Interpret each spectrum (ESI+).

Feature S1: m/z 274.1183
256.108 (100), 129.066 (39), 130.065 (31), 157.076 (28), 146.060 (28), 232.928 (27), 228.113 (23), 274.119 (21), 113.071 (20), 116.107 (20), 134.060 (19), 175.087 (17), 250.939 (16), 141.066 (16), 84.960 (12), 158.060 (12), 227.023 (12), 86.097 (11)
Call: C14H16N3O3+; most likely C14H15N3O3 as [M+H]+. No structure assigned. It comes off at 1.5 min.
Annotated peaks: 113.071 = C5H9N2O+ | 129.066 = C5H9N2O2+ | 130.065 = C9H8N+ | 134.060 = C8H8NO+ | 141.066 = C6H9N2O2+ | 146.060 = C9H8NO+ | 157.076 = C10H9N2+ | 158.060 = C10H8NO+ | 175.087 = C10H11N2O+ (C4H5NO2 lost) | 228.113 = C13H14N3O+ (CH2O2 lost) | 256.108 = C14H14N3O2+ (H2O lost) | 274.119 = precursor
Possible structures for C14H15N3O3 [M+H]+ (probability): CC1NC(=O)C2CC3(O)c4ccccc4NC3N2C1=O, p=32% | not listed, p=68%

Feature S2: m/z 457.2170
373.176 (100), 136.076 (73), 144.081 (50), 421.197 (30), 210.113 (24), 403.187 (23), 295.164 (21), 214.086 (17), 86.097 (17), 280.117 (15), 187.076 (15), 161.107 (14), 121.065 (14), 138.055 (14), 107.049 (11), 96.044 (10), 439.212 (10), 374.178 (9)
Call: C21H33N2O9+; most likely C21H32N2O9 as [M+H]+. No structure assigned. It comes off at 1.5 min.
Annotated peaks: 86.097 = C5H12N+ | 96.044 = C5H6NO+ | 107.049 = C7H7O+ | 121.065 = C8H9O+ | 136.076 = C8H10NO+ | 138.055 = C7H8NO2+ | 144.081 = C10H10N+ | 161.107 = C10H13N2+ | 187.076 = C12H11O2+ | 210.113 = C11H16NO3+ | 214.086 = C13H12NO2+ | 280.117 = C14H18NO5+ | 295.164 = C15H23N2O4+ | 373.176 = C20H25N2O5+ (CH8O4 lost) | 403.187 = C21H27N2O6+ (3 H2O lost) | 421.197 = C21H29N2O7+ (2 H2O lost)

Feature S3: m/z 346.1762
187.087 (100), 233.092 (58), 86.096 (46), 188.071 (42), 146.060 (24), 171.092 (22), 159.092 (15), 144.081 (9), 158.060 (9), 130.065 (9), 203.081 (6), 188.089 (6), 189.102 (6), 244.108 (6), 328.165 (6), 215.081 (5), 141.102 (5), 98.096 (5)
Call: C18H24N3O4+; most likely C18H23N3O4 as [M+H]+. No structure assigned. It comes off at 1.6 min.
Annotated peaks: 86.096 = C5H12N+ | 98.096 = C6H12N+ | 130.065 = C9H8N+ | 141.102 = C7H13N2O+ | 144.081 = C10H10N+ | 146.060 = C9H8NO+ | 158.060 = C10H8NO+ | 159.092 = C10H11N2+ | 171.092 = C11H11N2+ | 187.087 = C11H11N2O+ | 188.071 = C11H10NO2+ | 189.102 = C11H13N2O+ | 203.081 = C11H11N2O2+ | 215.081 = C12H11N2O2+ | 233.092 = C12H13N2O3+ | 244.108 = C13H14N3O2+ | 328.165 = C18H22N3O3+ (H2O lost)

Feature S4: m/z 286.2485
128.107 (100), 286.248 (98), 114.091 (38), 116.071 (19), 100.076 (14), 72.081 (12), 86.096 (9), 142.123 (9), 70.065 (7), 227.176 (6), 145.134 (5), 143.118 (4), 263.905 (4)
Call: C15H32N3O2+; most likely C15H31N3O2 as [M+H]+. No structure assigned. It comes off at 1.7 min.
Annotated peaks: 70.065 = C4H8N+ | 72.081 = C4H10N+ | 86.096 = C5H12N+ | 100.076 = C5H10NO+ | 114.091 = C6H12NO+ | 116.071 = C5H10NO2+ | 128.107 = C7H14NO+ | 142.123 = C8H16NO+ | 143.118 = C7H15N2O+ | 145.134 = C7H17N2O+ | 227.176 = C12H23N2O2+ (C3H9N lost) | 286.248 = precursor
Possible structures for C15H31N3O2 [M+H]+ (probability): CCCC(=O)NCCCCNCCCNC(=O)CCC (in silico), p=9% | CC(C)C(=O)NCCCCNCCCNC(=O)C(C)C (in silico), p=6% | not listed, p=85%

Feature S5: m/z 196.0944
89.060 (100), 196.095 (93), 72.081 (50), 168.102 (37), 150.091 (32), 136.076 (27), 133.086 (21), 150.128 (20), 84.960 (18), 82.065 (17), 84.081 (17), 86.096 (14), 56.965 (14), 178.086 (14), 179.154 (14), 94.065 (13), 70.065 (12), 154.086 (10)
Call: C8H15NNaO3+; most likely C8H15NO3 as [M+Na]+. No structure assigned. Another ion of the same compound would help confirm this. It comes off at 1.8 min.
Annotated peaks: 70.065 = C4H8N+ | 72.081 = C4H10N+ | 82.065 = C5H8N+ | 84.081 = C5H10N+ | 86.096 = C5H12N+ | 89.060 = C4H9O2+ | 94.065 = C6H8N+ | 136.076 = C8H10NO+ (H5NaO2 lost) | 154.086 = C8H12NO2+ (H3NaO lost) | 196.095 = precursor

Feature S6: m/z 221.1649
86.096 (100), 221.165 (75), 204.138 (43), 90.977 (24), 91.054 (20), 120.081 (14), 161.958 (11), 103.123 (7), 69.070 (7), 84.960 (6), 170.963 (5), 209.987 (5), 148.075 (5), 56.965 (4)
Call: C13H21N2O+; most likely C13H20N2O as [M+H]+. No structure assigned. Class: Benzene and substituted derivatives. It comes off at 1.8 min.
Annotated peaks: 69.070 = C5H9+ | 86.096 = C5H12N+ | 91.054 = C7H7+ | 103.123 = C5H15N2+ | 120.081 = C8H10N+ | 148.075 = C9H10NO+ (C4H11N lost) | 204.138 = C13H18NO+ (NH3 lost) | 221.165 = precursor
Possible structures for C13H20N2O [M+H]+ (probability): N-(5-aminopentyl)-2-phenylacetamide, NCCCCCNC(=O)Cc1ccccc1 (in silico), p=22% | not listed, p=78%

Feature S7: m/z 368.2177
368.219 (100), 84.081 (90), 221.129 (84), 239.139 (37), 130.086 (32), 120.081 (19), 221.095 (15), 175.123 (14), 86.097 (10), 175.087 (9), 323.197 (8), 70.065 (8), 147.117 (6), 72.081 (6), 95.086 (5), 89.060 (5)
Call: Ion C18H30N3O5+; neutral C18H29N3O5, RDBE 6; structure open. It comes off at 1.8 min.
Annotated peaks: 70.065 = C4H8N+ | 72.081 = C4H10N+ | 84.081 = C5H10N+ | 86.097 = C5H12N+ | 95.086 = C7H11+ | 120.081 = C8H10N+ | 130.086 = C6H12NO2+ | 147.117 = C11H15+ | 175.087 = C10H11N2O+ | 175.123 = C11H15N2+ | 221.095 = C16H13O+ | 221.129 = C12H17N2O2+ | 239.139 = C12H19N2O3+ | 323.197 = C17H27N2O4+ (CH3NO lost) | 368.219 = precursor

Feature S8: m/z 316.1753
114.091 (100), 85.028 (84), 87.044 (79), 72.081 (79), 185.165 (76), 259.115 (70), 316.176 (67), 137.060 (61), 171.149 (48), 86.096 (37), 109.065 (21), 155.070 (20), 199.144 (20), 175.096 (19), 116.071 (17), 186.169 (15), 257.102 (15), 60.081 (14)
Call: Level 3: CAR 8:2;O2 | C15H25NO6 | [M+H]+. The places of the oxygens and of any double bond are not determined. It comes off at 1.9 min.
Annotated peaks: 60.081 = C3H10N+ | 72.081 = C4H10N+ | 85.028 = C4H5O2+ | 86.096 = C5H12N+ | 87.044 = C4H7O2+ | 109.065 = C7H9O+ | 114.091 = C6H12NO+ | 116.071 = C5H10NO2+ | 137.060 = C8H9O2+ | 155.070 = C8H11O3+ | 175.096 = C8H15O4+ | 257.102 = C12H17O6+ (C3H9N lost) | 316.176 = precursor

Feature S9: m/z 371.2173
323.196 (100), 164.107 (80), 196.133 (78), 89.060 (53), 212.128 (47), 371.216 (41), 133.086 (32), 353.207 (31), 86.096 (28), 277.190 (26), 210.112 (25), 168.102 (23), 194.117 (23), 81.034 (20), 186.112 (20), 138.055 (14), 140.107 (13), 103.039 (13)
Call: Tentative composition C18H31N2O6+. It comes off at 1.9 min.
Annotated peaks: 81.034 = C5H5O+ | 86.096 = C5H12N+ | 89.060 = C4H9O2+ | 103.039 = C4H7O3+ | 138.055 = C7H8NO2+ | 140.107 = C8H14NO+ | 164.107 = C10H14NO+ | 168.102 = C9H14NO2+ | 186.112 = C9H16NO3+ | 194.117 = C11H16NO2+ | 196.133 = C11H18NO2+ | 210.112 = C11H16NO3+ | 212.128 = C11H18NO3+ | 277.190 = C16H25N2O2+ (C2H6O4 lost) | 323.196 = C17H27N2O4+ (CH4O2 lost) | 353.207 = C18H29N2O5+ (H2O lost) | 371.216 = precursor

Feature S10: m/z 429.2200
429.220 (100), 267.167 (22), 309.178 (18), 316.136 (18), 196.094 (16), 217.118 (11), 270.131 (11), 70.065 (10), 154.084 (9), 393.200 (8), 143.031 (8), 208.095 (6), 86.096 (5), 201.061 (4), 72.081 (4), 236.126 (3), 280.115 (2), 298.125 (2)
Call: C18H34N2NaO8+; most likely C18H34N2O8 as [M+Na]+. No structure assigned. It comes off at 1.9 min.
Annotated peaks: 70.065 = C4H8N+ | 72.081 = C4H10N+ | 86.096 = C5H12N+ | 143.031 = C4H8NaO4+ | 154.084 = C6H13NNaO2+ | 196.094 = C8H15NNaO3+ | 201.061 = C5H13O8+ | 208.095 = C9H15NNaO3+ | 217.118 = C9H17N2O4+ | 236.126 = C11H19NNaO3+ | 267.167 = C12H24N2NaO3+ | 270.131 = C11H21NNaO5+ | 280.115 = C12H19NNaO5+ | 298.125 = C12H21NNaO6+ | 309.178 = C14H26N2NaO4+ | 316.136 = C12H23NNaO7+ | 429.220 = precursor

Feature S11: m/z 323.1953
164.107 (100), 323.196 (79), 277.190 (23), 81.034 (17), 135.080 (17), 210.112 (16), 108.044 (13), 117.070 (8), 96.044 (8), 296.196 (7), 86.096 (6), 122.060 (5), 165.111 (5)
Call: Ion formula C17H27N2O4+; adduct and structure open. It comes off at 2.0 min.
Annotated peaks: 81.034 = C5H5O+ | 86.096 = C5H12N+ | 96.044 = C5H6NO+ | 108.044 = C6H6NO+ | 117.070 = C9H9+ | 122.060 = C7H8NO+ | 135.080 = C9H11O+ | 164.107 = C10H14NO+ | 210.112 = C11H16NO3+ | 277.190 = C16H25N2O2+ (CH2O2 lost) | 323.196 = precursor

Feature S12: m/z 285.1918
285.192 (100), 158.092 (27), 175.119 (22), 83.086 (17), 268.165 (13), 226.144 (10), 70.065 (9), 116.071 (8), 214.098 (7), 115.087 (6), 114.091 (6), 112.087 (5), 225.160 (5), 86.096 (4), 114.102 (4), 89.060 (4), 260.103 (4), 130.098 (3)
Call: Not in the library, but it fragments like a known compound (CCCCCCCC(=O)NC(CCCNC(=N)N)C(=O)O) offset by -16.0313 = -CH4. That gives C13H24N4O3 ([M+H]+). The formula is firmer than the structure. It comes off at 2.1 min.
Annotated peaks: 70.065 = C4H8N+ | 86.096 = C5H12N+ | 112.087 = C5H10N3+ | 114.102 = C5H12N3+ | 115.087 = C5H11N2O+ | 116.071 = C5H10NO2+ | 130.098 = C5H12N3O+ | 158.092 = C6H12N3O2+ | 175.119 = C6H15N4O2+ | 225.160 = C12H21N2O2+ (CH4N2O lost) | 226.144 = C12H20NO3+ (CH5N3 lost) | 268.165 = C13H22N3O3+ (NH3 lost) | 285.192 = precursor

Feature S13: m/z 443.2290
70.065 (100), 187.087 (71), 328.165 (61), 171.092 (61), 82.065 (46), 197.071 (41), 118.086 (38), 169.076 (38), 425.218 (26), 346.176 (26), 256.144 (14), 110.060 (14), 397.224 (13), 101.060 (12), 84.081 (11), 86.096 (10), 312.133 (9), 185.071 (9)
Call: C23H31N4O5+; most likely C23H30N4O5 as [M+H]+. No structure assigned. It comes off at 2.2 min.
Annotated peaks: 70.065 = C4H8N+ | 82.065 = C5H8N+ | 84.081 = C5H10N+ | 86.096 = C5H12N+ | 101.060 = C5H9O2+ | 110.060 = C6H8NO+ | 118.086 = C5H12NO2+ | 169.076 = C11H9N2+ | 171.092 = C11H11N2+ | 185.071 = C11H9N2O+ | 187.087 = C11H11N2O+ | 197.071 = C12H9N2O+ | 256.144 = C15H18N3O+ | 312.133 = C17H18N3O3+ | 328.165 = C18H22N3O3+ | 346.176 = C18H24N3O4+ (C5H7NO lost) | 397.224 = C22H29N4O3+ (CH2O2 lost) | 425.218 = C23H29N4O4+ (H2O lost)

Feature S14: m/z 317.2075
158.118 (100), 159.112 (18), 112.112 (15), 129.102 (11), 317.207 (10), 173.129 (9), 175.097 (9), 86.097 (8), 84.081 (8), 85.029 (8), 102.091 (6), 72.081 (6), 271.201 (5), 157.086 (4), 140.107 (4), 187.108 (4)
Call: C15H29N2O5+; most likely C15H28N2O5 as [M+H]+. No structure assigned. Class: Carboxylic acids and derivatives. It comes off at 2.2 min.
Annotated peaks: 72.081 = C4H10N+ | 84.081 = C5H10N+ | 85.029 = C4H5O2+ | 86.097 = C5H12N+ | 102.091 = C5H12NO+ | 112.112 = C7H14N+ | 129.102 = C6H13N2O+ | 140.107 = C8H14NO+ | 157.086 = C8H13O3+ | 158.118 = C8H16NO2+ | 159.112 = C7H15N2O2+ | 173.129 = C8H17N2O2+ | 175.097 = C8H15O4+ | 187.108 = C8H15N2O3+ | 271.201 = C14H27N2O3+ (CH2O2 lost) | 317.207 = precursor

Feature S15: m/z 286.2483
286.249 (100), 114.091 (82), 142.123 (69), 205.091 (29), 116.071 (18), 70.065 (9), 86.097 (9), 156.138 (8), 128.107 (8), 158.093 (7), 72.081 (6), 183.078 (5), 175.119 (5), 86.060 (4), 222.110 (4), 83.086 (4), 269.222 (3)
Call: Ion formula C15H32N3O2+; adduct and structure open. It comes off at 2.2 min.
Annotated peaks: 70.065 = C4H8N+ | 72.081 = C4H10N+ | 83.086 = C6H11+ | 86.060 = C4H8NO+ | 86.097 = C5H12N+ | 114.091 = C6H12NO+ | 116.071 = C5H10NO2+ | 128.107 = C7H14NO+ | 142.123 = C8H16NO+ | 156.138 = C9H18NO+ | 158.093 = C6H12N3O2+ | 269.222 = C15H29N2O2+ (NH3 lost) | 286.249 = precursor

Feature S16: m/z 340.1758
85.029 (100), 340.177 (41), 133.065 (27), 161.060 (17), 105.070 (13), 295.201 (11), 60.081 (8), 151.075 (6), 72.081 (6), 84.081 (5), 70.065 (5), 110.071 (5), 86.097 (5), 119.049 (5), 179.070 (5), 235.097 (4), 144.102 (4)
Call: Ion formula C17H26NO6+; adduct and structure open. Class: Fatty Acyls. It comes off at 2.3 min.
Annotated peaks: 60.081 = C3H10N+ | 70.065 = C4H8N+ | 72.081 = C4H10N+ | 84.081 = C5H10N+ | 85.029 = C4H5O2+ | 86.097 = C5H12N+ | 105.070 = C8H9+ | 119.049 = C8H7O+ | 133.065 = C9H9O+ | 144.102 = C7H14NO2+ | 151.075 = C9H11O2+ | 161.060 = C10H9O2+ | 179.070 = C10H11O3+ | 235.097 = C13H15O4+ | 340.177 = precursor

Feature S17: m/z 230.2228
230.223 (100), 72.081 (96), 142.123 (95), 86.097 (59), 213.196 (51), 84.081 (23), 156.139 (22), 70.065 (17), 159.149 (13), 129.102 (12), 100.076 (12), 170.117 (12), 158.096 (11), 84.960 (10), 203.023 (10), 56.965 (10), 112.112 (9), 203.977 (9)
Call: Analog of N1-Acetylspermidine (CC(=O)NCCCNCCCCN); mass difference +42.0470, +C3H6. Ion C12H28N3O+, neutral C12H27N3O. The scaffold is a hypothesis. It comes off at 2.3 min.
Annotated peaks: 70.065 = C4H8N+ | 72.081 = C4H10N+ | 84.081 = C5H10N+ | 86.097 = C5H12N+ | 100.076 = C5H10NO+ | 112.112 = C7H14N+ | 129.102 = C6H13N2O+ | 142.123 = C8H16NO+ (C4H12N2 lost) | 156.139 = C9H18NO+ (C3H10N2 lost) | 159.149 = C8H19N2O+ (C4H9N lost) | 213.196 = C12H25N2O+ (NH3 lost) | 230.223 = precursor

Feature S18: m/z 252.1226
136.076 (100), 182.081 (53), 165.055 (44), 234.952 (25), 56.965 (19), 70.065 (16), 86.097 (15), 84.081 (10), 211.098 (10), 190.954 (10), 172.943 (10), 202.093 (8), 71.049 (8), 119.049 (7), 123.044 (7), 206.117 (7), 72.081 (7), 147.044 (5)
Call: Level 3: C13H17NO4 | [M+H]+ | Tyr-C4:0 or isomer | CCCC(=O)NC(Cc1ccc(O)cc1)C(=O)O. It comes off at 2.4 min.
Annotated peaks: 70.065 = C4H8N+ | 71.049 = C4H7O+ | 72.081 = C4H10N+ | 84.081 = C5H10N+ | 86.097 = C5H12N+ | 119.049 = C8H7O+ | 123.044 = C7H7O2+ | 136.076 = C8H10NO+ | 147.044 = C9H7O2+ | 165.055 = C9H9O3+ (C4H9NO lost) | 182.081 = C9H12NO3+ (C4H6O lost) | 206.117 = C12H16NO2+ (CH2O2 lost)

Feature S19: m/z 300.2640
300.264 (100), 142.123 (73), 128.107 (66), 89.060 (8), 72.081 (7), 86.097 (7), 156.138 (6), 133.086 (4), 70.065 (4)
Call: Ion C16H34N3O2+; neutral C16H33N3O2, RDBE 2; structure open. It comes off at 2.5 min.
Annotated peaks: 70.065 = C4H8N+ | 72.081 = C4H10N+ | 86.097 = C5H12N+ | 128.107 = C7H14NO+ | 142.123 = C8H16NO+ | 156.138 = C9H18NO+ | 300.264 = precursor

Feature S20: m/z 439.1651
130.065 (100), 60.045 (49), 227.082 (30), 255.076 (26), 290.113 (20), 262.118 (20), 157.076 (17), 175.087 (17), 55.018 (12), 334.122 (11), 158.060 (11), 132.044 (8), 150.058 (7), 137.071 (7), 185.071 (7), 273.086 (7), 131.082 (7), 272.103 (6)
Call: C19H27N4O6S+; most likely C19H26N4O6S as [M+H]+. No structure assigned. Class: Carboxylic acids and derivatives. It comes off at 2.5 min.
Annotated peaks: 55.018 = C3H3O+ | 60.045 = C2H6NO+ | 130.065 = C9H8N+ | 131.082 = C5H11N2O2+ | 132.044 = C8H6NO+ | 137.071 = C7H9N2O+ | 150.058 = C5H12NO2S+ | 157.076 = C10H9N2+ | 158.060 = C10H8NO+ | 175.087 = C10H11N2O+ | 262.118 = C13H16N3O3+ | 272.103 = C14H14N3O3+ | 290.113 = C14H16N3O4+ | 334.122 = C16H20N3O3S+
Possible structures for C19H26N4O6S [M+H]+ (probability): CSCCC(NC(=O)C(CC1(O)C=Nc2ccccc21)NC(=O)C(N)CO)C(=O)O (in silico), p=12% | not listed, p=88%

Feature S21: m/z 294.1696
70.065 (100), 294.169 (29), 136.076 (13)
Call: Tentative composition C16H24NO4+. It comes off at 2.5 min.
Annotated peaks: 70.065 = C4H8N+ | 136.076 = C8H10NO+ | 294.169 = precursor

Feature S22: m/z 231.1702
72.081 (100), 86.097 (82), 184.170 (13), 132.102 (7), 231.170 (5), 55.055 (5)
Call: Putatively ValylIsoleucine (C11H22N2O3, [M+H]+): C(N)(C(=O)NC(C(=O)O)C(C)CC)C(C)C Isomers are not excluded. It comes off at 2.6 min.
Annotated peaks: 55.055 = C4H7+ | 72.081 = C4H10N+ | 86.097 = C5H12N+ | 132.102 = C6H14NO2+ (C5H9NO lost) | 231.170 = precursor

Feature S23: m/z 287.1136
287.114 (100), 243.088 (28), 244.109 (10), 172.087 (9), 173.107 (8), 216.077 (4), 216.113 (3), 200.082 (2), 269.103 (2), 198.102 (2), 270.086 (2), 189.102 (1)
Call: Ion formula C14H15N4O3+; adduct and structure open. It comes off at 2.7 min.
Annotated peaks: 172.087 = C10H10N3+ | 173.107 = C11H13N2+ | 189.102 = C11H13N2O+ (C3H2N2O2 lost) | 198.102 = C12H12N3+ (C2H3NO3 lost) | 200.082 = C11H10N3O+ (C3H5NO2 lost) | 216.077 = C11H10N3O2+ (C3H5NO lost) | 216.113 = C12H14N3O+ (C2HNO2 lost) | 243.088 = C12H11N4O2+ (C2H4O lost) | 244.109 = C13H14N3O2+ (HNCO lost) | 269.103 = C14H13N4O2+ (H2O lost) | 270.086 = C14H12N3O3+ (NH3 lost) | 287.114 = precursor

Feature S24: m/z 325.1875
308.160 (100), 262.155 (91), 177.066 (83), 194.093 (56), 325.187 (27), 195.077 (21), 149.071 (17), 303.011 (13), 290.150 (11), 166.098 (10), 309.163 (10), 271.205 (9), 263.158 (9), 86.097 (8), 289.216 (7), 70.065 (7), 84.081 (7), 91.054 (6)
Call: Ion formula C15H25N4O4+; adduct and structure open. Class: Carboxylic acids and derivatives. It comes off at 2.7 min.
Annotated peaks: 70.065 = C4H8N+ | 84.081 = C5H10N+ | 86.097 = C5H12N+ | 91.054 = C7H7+ | 149.071 = C8H9N2O+ | 166.098 = C8H12N3O+ | 177.066 = C9H9N2O2+ | 194.093 = C9H12N3O2+ | 195.077 = C9H11N2O3+ | 262.155 = C14H20N3O2+ (CH5NO2 lost) | 290.150 = C15H20N3O3+ (H2O + NH3 lost) | 308.160 = C15H22N3O4+ (NH3 lost) | 325.187 = precursor

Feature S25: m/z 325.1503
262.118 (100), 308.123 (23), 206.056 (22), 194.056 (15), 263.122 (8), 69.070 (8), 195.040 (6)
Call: Ion formula C14H21N4O5+; adduct and structure open. It comes off at 2.8 min.
Annotated peaks: 69.070 = C5H9+ | 194.056 = C8H8N3O3+ | 195.040 = C8H7N2O4+ | 206.056 = C9H8N3O3+ | 262.118 = C13H16N3O3+ (CH5NO2 lost) | 308.123 = C14H18N3O5+ (NH3 lost)

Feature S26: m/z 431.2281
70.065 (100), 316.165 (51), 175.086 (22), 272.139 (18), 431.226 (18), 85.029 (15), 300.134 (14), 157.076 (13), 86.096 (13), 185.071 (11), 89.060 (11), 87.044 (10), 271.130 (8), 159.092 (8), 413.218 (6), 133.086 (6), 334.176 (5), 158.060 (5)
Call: C22H31N4O5+; most likely C22H30N4O5 as [M+H]+. No structure assigned. Class: Carboxylic acids and derivatives. It comes off at 2.8 min.
Annotated peaks: 70.065 = C4H8N+ | 85.029 = C4H5O2+ | 86.096 = C5H12N+ | 87.044 = C4H7O2+ | 157.076 = C10H9N2+ | 158.060 = C10H8NO+ | 159.092 = C10H11N2+ | 175.086 = C10H11N2O+ | 185.071 = C11H9N2O+ | 271.130 = C12H19N2O5+ | 272.139 = C15H18N3O2+ | 300.134 = C16H18N3O3+ | 316.165 = C17H22N3O3+ | 334.176 = C17H24N3O4+ (C5H7NO lost) | 413.218 = C22H29N4O4+ (H2O lost) | 431.226 = precursor

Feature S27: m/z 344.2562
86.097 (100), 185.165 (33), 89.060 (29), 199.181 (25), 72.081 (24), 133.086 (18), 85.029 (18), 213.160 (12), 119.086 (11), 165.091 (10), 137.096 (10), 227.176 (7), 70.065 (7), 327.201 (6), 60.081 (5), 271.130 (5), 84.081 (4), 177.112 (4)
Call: C17H34N3O4+; most likely C17H33N3O4 as [M+H]+. No structure assigned. It comes off at 2.9 min.
Annotated peaks: 60.081 = C3H10N+ | 70.065 = C4H8N+ | 72.081 = C4H10N+ | 84.081 = C5H10N+ | 85.029 = C4H5O2+ | 86.097 = C5H12N+ | 119.086 = C9H11+ | 137.096 = C9H13O+ | 165.091 = C10H13O2+ | 185.165 = C10H21N2O+ | 199.181 = C11H23N2O+ | 213.160 = C11H21N2O2+ | 227.176 = C12H23N2O2+

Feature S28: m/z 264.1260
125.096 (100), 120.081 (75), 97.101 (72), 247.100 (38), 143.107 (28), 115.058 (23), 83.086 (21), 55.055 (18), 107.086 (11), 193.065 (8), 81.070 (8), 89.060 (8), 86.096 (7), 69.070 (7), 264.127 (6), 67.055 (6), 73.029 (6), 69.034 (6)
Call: C11H22NO4S+; most likely C11H21NO4S as [M+H]+. No structure assigned. It comes off at 3.0 min.
Annotated peaks: 55.055 = C4H7+ | 67.055 = C5H7+ | 69.034 = C4H5O+ | 69.070 = C5H9+ | 73.029 = C3H5O2+ | 81.070 = C6H9+ | 83.086 = C6H11+ | 86.096 = C5H12N+ | 89.060 = C4H9O2+ | 97.101 = C7H13+ | 107.086 = C8H11+ | 115.058 = C6H11S+ | 120.081 = C8H10N+ | 125.096 = C8H13O+ | 143.107 = C8H15O2+ | 247.100 = C11H19O4S+ (NH3 lost) | 264.127 = precursor
Possible structures for C11H21NO4S [M+H]+ (probability): CCCCCC(CC(=O)O)SCC(N)C(=O)O (in silico), p=15% | not listed, p=85%

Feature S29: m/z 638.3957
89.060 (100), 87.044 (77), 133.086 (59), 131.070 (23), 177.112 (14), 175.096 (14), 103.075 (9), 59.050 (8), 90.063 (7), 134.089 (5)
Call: C27H60NO15+; most likely C27H56O15 as [M+NH4]+. No structure assigned. It comes off at 3.1 min.
Annotated peaks: 59.050 = C3H7O+ | 87.044 = C4H7O2+ | 89.060 = C4H9O2+ | 103.075 = C5H11O2+ | 131.070 = C6H11O3+ | 175.096 = C8H15O4+ | 177.112 = C8H17O4+

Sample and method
Sample origin: Homo sapiens
MS platform: Q Exactive
Study design: Untargeted metabolomics of stool from healthy participants, part of a study of eating behavior development.
Clinical group: healthy
Extract: ethanol-water (9:1)
Method: C18 RP-UHPLC, Q Exactive, positive mode
Material: stool
Dataset: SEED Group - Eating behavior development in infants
